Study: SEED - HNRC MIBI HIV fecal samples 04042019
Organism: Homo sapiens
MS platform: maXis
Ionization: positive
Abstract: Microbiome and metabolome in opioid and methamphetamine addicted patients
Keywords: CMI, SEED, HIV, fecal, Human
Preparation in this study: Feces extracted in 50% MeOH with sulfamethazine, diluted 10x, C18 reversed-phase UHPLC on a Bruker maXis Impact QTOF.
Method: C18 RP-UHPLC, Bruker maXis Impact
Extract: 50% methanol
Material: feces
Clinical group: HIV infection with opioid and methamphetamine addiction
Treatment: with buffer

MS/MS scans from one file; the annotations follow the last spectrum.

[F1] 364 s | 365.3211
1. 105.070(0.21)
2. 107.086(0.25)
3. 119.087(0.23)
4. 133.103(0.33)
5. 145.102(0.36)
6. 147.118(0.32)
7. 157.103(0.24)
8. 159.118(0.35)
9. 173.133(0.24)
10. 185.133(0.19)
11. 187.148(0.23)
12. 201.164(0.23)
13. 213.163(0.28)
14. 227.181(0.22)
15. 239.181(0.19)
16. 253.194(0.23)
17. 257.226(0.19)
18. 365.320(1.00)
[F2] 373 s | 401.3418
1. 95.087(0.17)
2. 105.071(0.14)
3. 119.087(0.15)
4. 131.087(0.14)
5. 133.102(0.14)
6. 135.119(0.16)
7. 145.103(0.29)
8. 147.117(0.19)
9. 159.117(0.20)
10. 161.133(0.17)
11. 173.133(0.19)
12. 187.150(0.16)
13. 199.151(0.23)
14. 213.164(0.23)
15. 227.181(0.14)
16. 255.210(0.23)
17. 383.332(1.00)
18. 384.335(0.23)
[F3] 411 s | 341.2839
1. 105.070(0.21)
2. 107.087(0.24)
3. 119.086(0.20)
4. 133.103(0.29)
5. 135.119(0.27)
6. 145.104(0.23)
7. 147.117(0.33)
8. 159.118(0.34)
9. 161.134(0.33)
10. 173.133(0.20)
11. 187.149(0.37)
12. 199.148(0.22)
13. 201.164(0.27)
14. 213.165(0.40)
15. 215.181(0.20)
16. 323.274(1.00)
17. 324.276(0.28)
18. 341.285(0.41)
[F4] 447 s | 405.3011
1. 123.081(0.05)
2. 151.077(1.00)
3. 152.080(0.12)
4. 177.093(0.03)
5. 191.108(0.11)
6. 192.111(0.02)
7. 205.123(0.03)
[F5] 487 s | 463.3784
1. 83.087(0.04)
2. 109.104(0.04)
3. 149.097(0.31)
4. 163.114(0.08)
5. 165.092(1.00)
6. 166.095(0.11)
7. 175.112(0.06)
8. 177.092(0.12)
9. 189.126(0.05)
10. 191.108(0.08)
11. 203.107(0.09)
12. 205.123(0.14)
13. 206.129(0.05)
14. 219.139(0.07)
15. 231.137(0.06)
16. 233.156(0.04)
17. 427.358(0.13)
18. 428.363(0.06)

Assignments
F1 (365.3211): Composition C27H41+; not identified further. This ion alone may not settle the call.
Peaks: 105.070 = C8H9+; 107.086 = C8H11+; 119.087 = C9H11+; 133.103 = C10H13+; 145.102 = C11H13+; 147.118 = C11H15+; 157.103 = C12H13+; 159.118 = C12H15+; 173.133 = C13H17+; 185.133 = C14H17+; 187.148 = C14H19+; 201.164 = C15H21+; 213.163 = C16H21+; 227.181 = C17H23+; 239.181 = C18H23+; 257.226 = C19H29+; 365.320 = precursor
F2 (401.3418): Composition C27H45O2+; not identified further. Likely class: Steroids and steroid derivatives.
Peaks: 95.087 = C7H11+; 105.071 = C8H9+; 119.087 = C9H11+; 131.087 = C10H11+; 133.102 = C10H13+; 135.119 = C10H15+; 145.103 = C11H13+; 147.117 = C11H15+; 159.117 = C12H15+; 161.133 = C12H17+; 173.133 = C13H17+; 187.150 = C14H19+; 199.151 = C15H19+; 213.164 = C16H21+; 227.181 = C17H23+; 383.332 = C27H43O+ (H2O lost)
F3 (341.2839): Composition C24H37O+; not identified further. Likely class: Steroids and steroid derivatives.
Peaks: 105.070 = C8H9+; 107.087 = C8H11+; 119.086 = C9H11+; 133.103 = C10H13+; 135.119 = C10H15+; 145.104 = C11H13+; 147.117 = C11H15+; 159.118 = C12H15+; 161.134 = C12H17+; 173.133 = C13H17+; 187.149 = C14H19+; 199.148 = C15H19+; 201.164 = C15H21+; 213.165 = C16H21+; 215.181 = C16H23+; 323.274 = C24H35+ (H2O lost); 341.285 = precursor
F4 (405.3011): Composition C25H41O4+; not identified further. Likely class: Prenol lipids.
Peaks: 123.081 = C8H11O+; 151.077 = C9H11O2+; 191.108 = C12H15O2+
F5 (463.3784): C29H51O4+; most likely C29H50O4 as [M+H]+. No structure assigned. Likely class: Prenol lipids.
Peaks: 83.087 = C6H11+; 149.097 = C10H13O+; 163.114 = C11H15O+; 165.092 = C10H13O2+; 175.112 = C12H15O+; 177.092 = C11H13O2+; 191.108 = C12H15O2+; 203.107 = C13H15O2+; 205.123 = C13H17O2+; 219.139 = C14H19O2+; 233.156 = C15H21O2+; 427.358 = C29H47O2+ (2 H2O lost)
Chance of each structure for C29H50O4 [M+H]+: Cc1c(C)c2c(c(C)c1O)CCC(C)(CCCC(C)CCCC(C)(O)CCCC(C)(C)O)O2 (0.22); Cc1c(C)c2c(c(C)c1O)CCC(C)(CCCC(C)CC(O)CC(C)CCCC(C)(C)O)O2 (0.05); CC1=C(C)C(=O)C(CCC(C)(O)CCCC(C)CCCC(C)CCCC(C)CO)=C(C)C1=O (0.04); none of these (0.69)
